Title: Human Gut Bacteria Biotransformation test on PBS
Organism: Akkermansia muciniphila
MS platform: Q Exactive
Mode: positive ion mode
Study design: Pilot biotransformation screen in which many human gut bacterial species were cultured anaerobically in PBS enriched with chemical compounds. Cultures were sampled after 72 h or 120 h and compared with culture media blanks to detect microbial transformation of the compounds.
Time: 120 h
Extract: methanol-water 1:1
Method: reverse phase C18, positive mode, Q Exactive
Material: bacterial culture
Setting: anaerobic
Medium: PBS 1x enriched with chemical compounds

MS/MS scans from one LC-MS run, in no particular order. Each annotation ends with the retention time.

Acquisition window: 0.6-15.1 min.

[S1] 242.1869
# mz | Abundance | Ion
225.1599 | 100.0 | C12H21N2O2+ loss of NH3
242.1865 | 82.4 | C12H24N3O2+ (precursor)
197.1649 | 20.3 | C11H21N2O+ loss of CH3NO
141.1022 | 13.5 | C7H13N2O+
84.0809 | 12.2 | C5H10N+
129.1022 | 10.4 | C6H13N2O+
86.0966 | 9.9 | C5H12N+
70.0655 | 8.4 | C4H8N+
169.0971 | 4.8 | C8H13N2O2+ loss of C4H11N
85.0398 | 4.5 | C3H5N2O+
Assignment: C12H24N3O2+; most likely C12H23N3O2 as [M+H]+. No structure assigned. Retention 0.7 min.
Ranked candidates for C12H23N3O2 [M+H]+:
- 3-(4-aminobutyl)-6-(2-methylpropyl)piperazine-2,5-dione, CC(C)CC1NC(=O)C(CCCCN)NC1=O: 40%
- 3-(4-aminobutyl)-6-[(2S)-butan-2-yl]piperazine-2,5-dione, CCC(C)C1NC(=O)C(CCCCN)NC1=O (in silico): 10%
- something else: 50%

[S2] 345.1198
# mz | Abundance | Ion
313.0933 | 100.0 | C15H13N4O4+ loss of CH4O
285.0985 | 53.8 | C14H13N4O3+ loss of C2H4O2
345.1196 | 47.6 | C16H17N4O5+ (precursor)
288.0977 | 28.6 | C14H14N3O4+ loss of C2H3NO
216.0768 | 15.9 | C11H10N3O2+
214.0974 | 12.5 | C12H12N3O+
171.0918 | 10.4 | C11H11N2+
260.1035 | 9.8 | C13H14N3O3+ loss of C3H3NO2
243.0878 | 9.0 | C12H11N4O2+
244.1087 | 5.9 | C13H14N3O2+
Assignment: C16H17N4O5+; most likely C16H16N4O5 as [M+H]+. No structure assigned. Class: Pteridines and derivatives. Retention 5.3 min.

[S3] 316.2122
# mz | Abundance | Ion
102.0914 | 100.0 | C5H12NO+
316.2122 | 66.5 | C16H30NO5+ (precursor)
123.1170 | 18.9 | C9H15+
62.0605 | 5.8 | C2H8NO+
81.0702 | 4.8 | C6H9+
115.0390 | 3.7 | 
208.9563 | 3.5 | 
128.1069 | 2.6 | 
84.0808 | 2.6 | 
254.9981 | 2.3 | 
Assignment: C16H30NO5+; most likely C16H29NO5 as [M+H]+. No structure assigned. Class: Fatty Acyls. Retention 2.0 min.
Ranked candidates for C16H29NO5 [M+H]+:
- COC(=O)CCC(=O)OCCN1C(C)(C)CC(O)CC1(C)C: 11%
- CC1(C)CC(OC(=O)CCCC(=O)O)CC(C)(C)N1CCO (in silico): 3%
- COC(=O)CCC(=O)OC1CC(C)(C)N(CCO)C(C)(C)C1 (in silico): 3%
- something else: 83%

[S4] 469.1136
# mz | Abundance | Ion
203.0339 | 100.0 | C11H7O4+
123.0441 | 66.9 | C7H7O2+
317.0660 | 44.3 | C16H13O7+
189.0545 | 43.4 | C11H9O3+
281.0452 | 37.1 | C16H9O5+
299.0556 | 30.6 | C16H11O6+
257.0448 | 30.1 | C14H9O5+
217.0497 | 23.5 | C12H9O4+
409.0923 | 21.4 | C22H17O8+ loss of C2H4O2
245.0447 | 18.1 | C13H9O5+
Assignment: The ion is C24H21O10+. Retention 3.5 min.

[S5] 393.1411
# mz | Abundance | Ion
243.0880 | 100.0 | C12H11N4O2+
375.1298 | 97.6 | C17H19N4O6+ loss of H2O
357.1199 | 17.9 | C17H17N4O5+ loss of 2 H2O
285.0988 | 15.3 | C14H13N4O3+
97.0286 | 14.3 | C5H5O2+
73.0288 | 13.6 | C3H5O2+
70.0655 | 9.2 | C4H8N+
115.0393 | 8.6 | C5H7O3+
85.0287 | 7.7 | C4H5O2+
339.1091 | 6.7 | C17H15N4O4+ loss of 3 H2O
Assignment: C17H21N4O7+; most likely C17H20N4O7 as [M+H]+. No structure assigned. Retention 4.6 min.
Ranked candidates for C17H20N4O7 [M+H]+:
- Cc1cc2nc3c(=O)[nH]c(=O)nc-3n(CC(O)C(O)C(O)C(O)O)c2cc1C: 17%
- Cc1cc2nc3c(=O)[nH]c(=O)nc-3n(C(O)C(O)C(O)C(O)CO)c2cc1C (in silico): 5%
- something else: 78%

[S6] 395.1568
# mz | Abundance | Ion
335.1241 | 100.0 | C16H19N2O6+ loss of CH4N2O
378.1296 | 88.7 | C17H20N3O7+ loss of NH3
147.0919 | 72.7 | C9H11N2+
291.1340 | 72.0 | C15H19N2O4+
175.0866 | 61.9 | C10H11N2O+
219.0769 | 43.2 | C11H11N2O3+
352.1501 | 41.6 | C16H22N3O6+ loss of HNCO
173.1075 | 39.1 | C11H13N2+
159.0915 | 37.1 | C10H11N2+
217.0970 | 24.0 | C12H13N2O2+
Assignment: The ion is C17H23N4O7+. Retention 5.1 min.

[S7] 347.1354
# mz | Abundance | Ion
304.1294 | 100.0 | C15H18N3O4+ loss of HNCO
216.1136 | 12.1 | C12H14N3O+
330.1096 | 10.2 | C16H16N3O5+ loss of NH3
202.0974 | 8.1 | C11H12N3O+
175.0867 | 6.0 | C10H11N2O+
347.1353 | 5.8 | C16H19N4O5+ (precursor)
272.1023 | 4.7 | C14H14N3O3+ loss of C2H5NO2
244.1078 | 3.2 | 
304.1659 | 3.0 | 
103.0390 | 2.9 | 
Assignment: The ion is C16H19N4O5+. Retention 1.5 min.

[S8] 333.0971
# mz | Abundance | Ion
165.0183 | 100.0 | C8H5O4+
301.0707 | 82.6 | C16H13O6+ loss of CH4O
183.0288 | 64.2 | C8H7O5+
123.0440 | 17.3 | C7H7O2+
137.0595 | 12.4 | C8H9O2+
179.0342 | 5.8 | C9H7O4+
191.0336 | 3.8 | 
301.1055 | 3.5 | 
283.0589 | 2.9 | 
163.0390 | 2.2 | 
Assignment: C17H17O7+; most likely C17H16O7 as [M+H]+. No structure assigned. Class: Flavonoids. Retention 6.9 min.
Ranked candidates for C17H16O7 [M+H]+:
- COCc1c(O)cc2c(c1O)C(=O)CC(c1ccc(O)c(O)c1)O2 (in silico): 11%
- something else: 89%

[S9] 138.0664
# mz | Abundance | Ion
138.0663 | 100.0 | C6H8N3O+ (precursor)
110.0714 | 35.7 | C5H8N3+ loss of CO
69.0452 | 14.6 | C3H5N2+ loss of C3H3NO
83.0606 | 10.5 | C4H7N2+ loss of C2HNO
109.0401 | 6.4 | C5H5N2O+ loss of CH3N
56.0501 | 5.0 | C3H6N+ loss of C3H2N2O
123.0426 | 4.0 | C5H5N3O+•
128.9506 | 3.6 | 
111.0552 | 3.0 | C5H7N2O+ loss of HCN
55.9349 | 1.9 | 
Assignment: The ion is C6H8N3O+. Retention 3.5 min.

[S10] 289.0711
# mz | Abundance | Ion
123.0441 | 100.0 | C7H7O2+
163.0391 | 22.4 | C9H7O3+
139.0390 | 19.5 | C7H7O3+
151.0395 | 8.4 | C8H7O3+
289.0705 | 7.9 | C15H13O6+ (precursor)
205.0492 | 4.5 | C11H9O4+ loss of C4H4O2
145.0285 | 3.8 | C9H5O2+
187.0390 | 2.8 | C11H7O3+
243.0643 | 2.3 | 
95.0491 | 2.1 | C6H7O+
Assignment: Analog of 3`,4,4`,5,7-Pentahydroxyflavan (Oc1cc(O)c2c(c1)OC(c1ccc(O)c(O)c1)CC2O); mass difference -2.0157, -H2. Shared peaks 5, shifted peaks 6. Likely C15H12O6, observed as [M+H]+. The formula is firmer than the structure. Retention 3.7 min.

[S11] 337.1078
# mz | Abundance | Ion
107.0492 | 100.0 | C7H7O+
231.0655 | 52.6 | C13H11O4+
243.0656 | 40.5 | C14H11O4+ loss of C6H6O
225.0547 | 36.2 | C14H9O3+
213.0547 | 16.4 | C13H9O3+
197.0604 | 14.1 | C13H9O2+
337.1056 | 9.6 | C20H17O5+ (precursor)
230.0576 | 8.5 | 
229.0497 | 5.8 | C13H9O4+
185.0596 | 5.5 | C12H9O2+
Assignment: The ion is C20H17O5+. Retention 6.4 min.

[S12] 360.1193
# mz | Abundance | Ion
360.1194 | 100.0 | C17H18N3O6+ (precursor)
229.0974 | 38.0 | C13H13N2O2+
300.0984 | 23.1 | C15H14N3O4+ loss of C2H4O2
282.0875 | 11.7 | C15H12N3O3+ loss of C2H6O3
299.0902 | 11.7 | C15H13N3O4+•
260.0784 | 11.3 | C13H12N2O4+•
228.0896 | 8.7 | C13H12N2O2+•
239.0813 | 7.6 | C14H11N2O2+
183.0922 | 5.9 | C12H11N2+
257.0928 | 5.8 | C14H13N2O3+
Assignment: Best ion formula, uncertain: C17H18N3O6+. Retention 5.4 min.

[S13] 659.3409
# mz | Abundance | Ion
70.0655 | 100.0 | C4H8N+
344.1819 | 42.6 | C15H26N3O6+
120.0808 | 37.2 | C8H10N+
141.1024 | 35.2 | C7H13N2O+
227.1026 | 33.9 | C10H15N2O4+
169.0971 | 32.1 | C8H13N2O2+
199.1073 | 24.6 | C9H15N2O3+
229.1183 | 16.1 | C10H17N2O4+
217.1339 | 10.7 | C13H17N2O+
316.1660 | 5.6 | C17H22N3O3+
Assignment: The ion is C32H47N6O9+. Class: Carboxylic acids and derivatives. Retention 5.0 min.

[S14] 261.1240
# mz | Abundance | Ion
120.0809 | 100.0 | C8H10N+
261.1237 | 79.0 | C14H17N2O3+ (precursor)
86.0603 | 34.0 | 
114.0550 | 17.1 | C5H8NO2+
233.1292 | 6.6 | C13H17N2O2+ loss of CO
170.0688 | 5.4 | 
131.0490 | 2.6 | C9H7O+
68.0497 | 2.4 | 
Assignment: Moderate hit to cyclo(Phe-4-Hyp), O=C1NC(Cc2ccccc2)C(=O)N2CC(O)CC12; C14H16N2O3 as [M+H]+. The formula is firmer than the structure. The spectrum does not separate it from cyclo(-L-Phe-D-6-Hyp) (O=C1C(Cc2ccccc2)NC(=O)C2(O)CCCN12). Compound class: Organic acids and derivatives / Carboxylic acids and derivatives. Retention 4.1 min.

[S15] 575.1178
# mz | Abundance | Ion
179.0340 | 100.0 | C9H7O4+
245.0445 | 27.6 | C13H9O5+
123.0441 | 15.0 | C7H7O2+
271.0598 | 4.9 | C15H11O5+
165.0550 | 4.8 | C9H9O3+
153.0183 | 4.6 | C7H5O4+
217.0500 | 4.2 | C12H9O4+
287.0556 | 3.7 | 
147.0441 | 3.6 | 
288.0591 | 3.4 | 
Assignment: The ion is C30H23O12+. Retention 7.3 min.

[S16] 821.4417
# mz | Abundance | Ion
70.0655 | 100.0 | C4H8N+
215.1392 | 87.5 | C10H19N2O3+
169.1335 | 81.0 | C9H17N2O+
272.1614 | 21.5 | 
437.2038 | 16.2 | 
338.1334 | 14.2 | 
127.0866 | 13.7 | C6H11N2O+
385.2445 | 13.7 | 
155.0817 | 12.2 | C7H11N2O2+
409.2107 | 11.5 | C20H25N8O2+
Assignment: C38H61N8O12+; most likely C38H60N8O12 as [M+H]+. No structure assigned. Class: Polypeptides. Retention 6.1 min.
Ranked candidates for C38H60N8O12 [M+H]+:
- CC(C)CC(NC(=O)C(NC(=O)C1CCCN1C(=O)C(CCC(=O)O)NC(=O)C1CCC(=O)N1)C(C)C)C(=O)NCC(=O)N1CCCC1C(=O)NC(C(=O)O)C(C)C (in silico): 19%
- something else: 81%

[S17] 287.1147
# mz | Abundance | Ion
175.0867 | 100.0 | C10H11N2O+
230.0925 | 71.8 | C12H12N3O2+ loss of C2H3NO
273.0983 | 24.3 | C13H13N4O3+ loss of CH2
186.1027 | 16.2 | C11H12N3+
255.0877 | 15.2 | C13H11N4O2+ loss of CH4O
157.0762 | 10.7 | C10H9N2+
107.0492 | 8.9 | C7H7O+
257.1036 | 7.0 | C13H13N4O2+ loss of CH2O
202.0981 | 4.7 | C11H12N3O+ loss of C3H3NO2
269.0822 | 4.5 | 
Assignment: C14H15N4O3+; most likely C14H14N4O3 as [M+H]+. No structure assigned. Class: Pteridines and derivatives. Retention 5.7 min.
Ranked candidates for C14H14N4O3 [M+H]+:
- 10-(methoxymethyl)-7,8-dimethylbenzo[g]pteridine-2,4-dione, COCn1c2nc(=O)[nH]c(=O)c-2nc2cc(C)c(C)cc21: 32%
- 10-(2-hydroxyethyl)-7,8-dimethylbenzo[g]pteridine-2,4-dione, Cc1cc2nc3c(=O)[nH]c(=O)nc-3n(CCO)c2cc1C: 8%
- COCn1c(=O)nc(O)c2nc3cc(C)c(C)cc3nc21 (in silico): 4%
- Cc1cc2c(cc1C)[n+]([O-])c1c(=O)n(C)c(=O)nc-1n2C: 3%
- something else: 53%

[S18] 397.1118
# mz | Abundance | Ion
397.1123 | 100.0 | C17H18N4NaO6+ (precursor)
265.0695 | 56.6 | C12H10N4NaO2+
307.0815 | 35.8 | 
155.0316 | 11.4 | C5H8NaO4+
70.0656 | 5.3 | C4H8N+
366.3437 | 5.2 | 
96.1095 | 4.2 | 
130.8689 | 4.2 | 
Assignment: C17H18N4NaO6+; most likely C17H18N4O6 as [M+Na]+. No structure assigned. Class: Pteridines and derivatives. Retention 4.6 min.
Ranked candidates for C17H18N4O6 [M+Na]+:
- Cc1cc2nc3c(=O)[nH]c(=O)nc-3n(CC(O)C(O)C(=O)CO)c2cc1C: 23%
- something else: 77%

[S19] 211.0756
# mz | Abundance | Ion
211.0754 | 100.0 | C14H11O2+ (precursor)
183.0807 | 20.5 | C13H11O+ loss of CO
165.0699 | 11.3 | C13H9+ loss of CH2O2
128.9507 | 8.2 | 
193.0647 | 7.5 | C14H9O+ loss of H2O
155.0850 | 3.5 | C12H11+ loss of C2O2
146.9613 | 3.0 | 
141.0699 | 2.4 | C11H9+ loss of C3H2O2
149.0603 | 2.3 | 
151.1111 | 2.0 | 
Assignment: The ion is C14H11O2+. Retention 6.7 min.
Ranked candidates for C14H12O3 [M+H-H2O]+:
- Resveratrol, Oc1ccc(C=Cc2cc(O)cc(O)c2)cc1: 30%
- something else: 70%

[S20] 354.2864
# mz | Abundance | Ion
59.0497 | 100.0 | C3H7O+
117.0911 | 34.7 | C6H13O2+
309.2276 | 31.1 | C15H33O6+ loss of C2H7N
175.1333 | 9.8 | C9H19O3+
233.1743 | 4.9 | 
57.0341 | 3.8 | 
265.7632 | 2.8 | 
150.1567 | 2.6 | 
Assignment: C17H40NO6+; most likely C17H36O6 as [M+NH4]+. No structure assigned. Class: Organooxygen compounds. Retention 5.9 min.
Ranked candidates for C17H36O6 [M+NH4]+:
- CCOCC(C)OCC(C)OCC(C)OCC(C)OCC(C)O: 46%
- CCOC(C)COC(C)COC(C)COC(C)COC(C)CO: 29%
- something else: 25%

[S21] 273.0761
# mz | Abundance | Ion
227.0704 | 100.0 | C14H11O3+ loss of CH2O2
199.0755 | 68.0 | C13H11O2+ loss of C2H2O3
255.0655 | 26.4 | C15H11O4+ loss of H2O
137.0236 | 2.8 | 
Assignment: C15H13O5+; most likely C15H12O5 as [M+H]+. No structure assigned. Retention 5.4 min.
Ranked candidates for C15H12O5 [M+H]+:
- Garbanzol, O=C1c2ccc(O)cc2OC(c2ccc(O)cc2)C1O: 48%
- 2,7,4'-trihydroxyisoflavanone, O=C1c2ccc(O)cc2OC(O)C1c1ccc(O)cc1: 4%
- something else: 48%

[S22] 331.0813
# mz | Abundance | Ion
150.0677 | 100.0 | C9H10O2+•
149.0596 | 52.4 | C9H9O2+
313.0710 | 50.6 | C17H13O6+ loss of H2O
135.0440 | 46.1 | C8H7O2+
163.0392 | 43.8 | C9H7O3+
139.0389 | 43.0 | C7H7O3+
287.0911 | 36.7 | C16H15O5+ loss of CO2
111.0441 | 30.3 | C6H7O2+
137.0598 | 25.4 | C8H9O2+
133.0287 | 19.7 | C8H5O2+
Assignment: The ion is C17H15O7+. Retention 7.0 min.

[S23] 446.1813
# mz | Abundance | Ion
249.0760 | 100.0 | C13H13O5+
231.0656 | 12.5 | C13H11O4+
401.1239 | 11.3 | C21H21O8+ loss of C2H7N
259.0609 | 10.4 | C14H11O5+
139.0390 | 6.4 | C7H7O3+
221.0819 | 5.8 | C12H13O4+
141.0550 | 4.4 | C7H9O3+
277.0723 | 4.3 | 
355.1192 | 4.2 | C20H19O6+ loss of C3H9NO2
203.0706 | 3.3 | 
Assignment: The ion is C23H28NO8+. Retention 5.7 min.

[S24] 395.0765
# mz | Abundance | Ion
243.0290 | 100.0 | C13H7O5+
123.0441 | 86.2 | C7H7O2+
245.0447 | 49.6 | C13H9O5+
273.0396 | 20.7 | C14H9O6+
147.0441 | 17.7 | C9H7O2+
395.0774 | 15.8 | C21H15O8+ (precursor)
255.0288 | 13.1 | 
231.0284 | 7.2 | C12H7O5+
215.0342 | 5.7 | C12H7O4+
165.0545 | 4.1 | C9H9O3+
Assignment: The ion is C21H15O8+. Retention 6.3 min.

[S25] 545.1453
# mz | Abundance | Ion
139.0390 | 100.0 | C7H7O3+
255.0654 | 84.5 | C15H11O4+
227.0704 | 82.0 | C14H11O3+
199.0754 | 47.0 | C13H11O2+
393.0969 | 24.2 | C22H17O7+
123.0440 | 19.4 | C7H7O2+
291.0851 | 9.1 | 
165.0548 | 6.5 | C9H9O3+
147.0444 | 3.4 | 
299.0544 | 3.2 | 
Assignment: The ion is C30H25O10+. Class: Flavonoids. Retention 6.0 min.

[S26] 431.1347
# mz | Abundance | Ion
261.0760 | 100.0 | C14H13O5+
233.0805 | 19.3 | C13H13O4+
167.0340 | 12.3 | C8H7O4+
201.0549 | 8.8 | C12H9O3+
139.0392 | 7.8 | C7H7O3+
249.0770 | 7.5 | 
367.1197 | 7.3 | 
231.0653 | 6.7 | C13H11O4+
279.0866 | 6.2 | C14H15O6+
215.0708 | 5.6 | C13H11O3+
Assignment: The ion is C22H23O9+. Retention 5.1 min.

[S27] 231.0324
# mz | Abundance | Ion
123.0441 | 100.0 | C7H7O2+
152.0469 | 98.3 | C8H8O3+•
231.0322 | 18.4 | C9H11O5S+ (precursor)
151.0392 | 12.7 | C8H7O3+ loss of CH4O2S
135.0441 | 10.1 | C8H7O2+ loss of CH4O3S
95.0492 | 5.2 | C6H7O+
124.0519 | 2.7 | 
107.0492 | 2.2 | 
Assignment: Best ion formula, uncertain: C9H11O5S+. Retention 5.7 min.

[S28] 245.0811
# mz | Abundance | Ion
121.0285 | 100.0 | C7H5O2+
123.0441 | 71.7 | C7H7O2+
245.0809 | 19.6 | C14H13O4+ (precursor)
107.0492 | 14.0 | C7H7O+
151.0388 | 2.7 | 
227.0708 | 2.4 | 
Assignment: The ion is C14H13O4+. Class: Stilbenes. Retention 6.7 min.

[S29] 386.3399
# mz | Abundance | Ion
240.2324 | 100.0 | C15H30NO+
386.3380 | 89.7 | C21H44N3O3+ (precursor)
130.0865 | 18.9 | C6H12NO2+
297.2903 | 12.2 | C18H37N2O+ loss of C3H7NO2
368.3278 | 10.2 | C21H42N3O2+ loss of H2O
91.8907 | 4.0 | 
240.2077 | 3.9 | 
283.2752 | 2.8 | 
70.0653 | 2.7 | 
127.1235 | 2.6 | 
Assignment: C21H44N3O3+; most likely C21H43N3O3 as [M+H]+. No structure assigned. Retention 6.8 min.

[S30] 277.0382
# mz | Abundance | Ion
231.0323 | 100.0 | C9H11O5S+ loss of CH2O2
152.0469 | 85.8 | C8H8O3+•
123.0441 | 50.9 | C7H7O2+
151.0390 | 16.1 | C8H7O3+
135.0441 | 9.6 | C8H7O2+
95.0490 | 2.5 | 
Assignment: Ion C10H13O7S+; neutral C10H12O7S, RDBE 5; structure open. Retention 5.7 min.

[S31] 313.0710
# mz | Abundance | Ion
176.0469 | 100.0 | C10H8O3+•
177.0547 | 31.7 | C10H9O3+
161.0235 | 21.4 | C9H5O3+
147.0442 | 5.0 | C9H7O2+
175.0389 | 4.6 | C10H7O3+
313.0700 | 3.4 | C17H13O6+ (precursor)
130.0417 | 2.6 | 
109.0285 | 2.3 | 
148.0523 | 2.2 | 
225.0563 | 2.2 | 
Assignment: The ion is C17H13O6+. Retention 6.4 min.

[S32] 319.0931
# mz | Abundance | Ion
153.0660 | 100.0 | C7H9N2O2+
137.0234 | 32.5 | C7H5O3+
273.0871 | 12.5 | C14H13N2O4+ loss of CH2O2
319.0914 | 10.4 | C15H15N2O6+ (precursor)
127.0868 | 10.0 | 
301.0833 | 3.7 | 
245.0557 | 2.7 | 
82.0654 | 2.7 | 
110.0606 | 2.6 | 
164.0347 | 2.5 | 
Assignment: Best ion formula, uncertain: C15H15N2O6+. Retention 6.7 min.
Ranked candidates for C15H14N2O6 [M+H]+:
- CC(=O)c1c(O)oc(=O)c(C(C)=Nc2ccc(O)c(N)c2)c1O: 13%
- something else: 87%

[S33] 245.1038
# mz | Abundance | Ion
199.0979 | 100.0 | C11H11N4+ loss of CH2O2
245.1033 | 79.2 | C12H13N4O2+ (precursor)
201.1136 | 48.8 | C11H13N4+ loss of CO2
184.0871 | 22.5 | C11H10N3+ loss of CH3NO2
200.1058 | 19.8 | C11H12N4+•
121.0286 | 9.7 | C7H5O2+
123.0442 | 6.5 | C7H7O2+
181.0972 | 6.3 | 
185.0822 | 4.6 | C10H9N4+ loss of C2H4O2
170.0721 | 2.2 | 
Assignment: C12H13N4O2+; most likely C12H12N4O2 as [M+H]+. No structure assigned. Retention 1.1 min.
